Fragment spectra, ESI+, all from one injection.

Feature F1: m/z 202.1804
202.1808 26 precursor
123.1161 6 C9H15+
103.0948 5
102.0918 100 C5H12NO+
85.0655 19 C5H9O+
84.0817 19 C5H10N+ tetrahydropyridinium (piperidine type)
81.0707 6 C6H9+
-> [M+H]+, C11H23NO2, C1(O)CC(C)(C)N(CCO)C(C)(C)C1, 4-Hydroxy-1-(2-hydroxyethyl)-2,2,6,6-tetramethylpiperidine [level 2]. Elutes at 0.3 min.

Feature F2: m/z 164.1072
164.1069 100 precursor
153.0756 6
146.0981 9
136.0756 39 C8H10NO+
123.0980 7
122.0961 56 C8H12N+
121.0885 85 C8H11N+•
120.0804 52 C8H10N+
107.0678 5
106.0641 14
103.0547 5 C8H7+
79.0555 5
-> Ion C10H14NO+, likely [M+H]+ of C10H13NO; structure open. Estimated probability 0.85. Elutes at 0.6 min.

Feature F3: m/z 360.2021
360.2023 25 precursor
159.0275 7
128.1082 8
123.1170 37 C9H15+
102.0918 100 C5H12NO+
84.0809 4 C5H10N+
81.0705 7 C6H9+
-> Ion C17H30NO7+, likely [M+H]+ of C17H29NO7; structure open. Estimated probability 0.92. Elutes at 1.4 min.
Candidates for C17H29NO7 [M+H]+, with the chance of each: CC1(C)CC(OC(=O)CC(CC(=O)O)C(=O)O)CC(C)(C)N1CCO (in silico) 13%; other 87%

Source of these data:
Instrument: maXis
Run type: blank
Method: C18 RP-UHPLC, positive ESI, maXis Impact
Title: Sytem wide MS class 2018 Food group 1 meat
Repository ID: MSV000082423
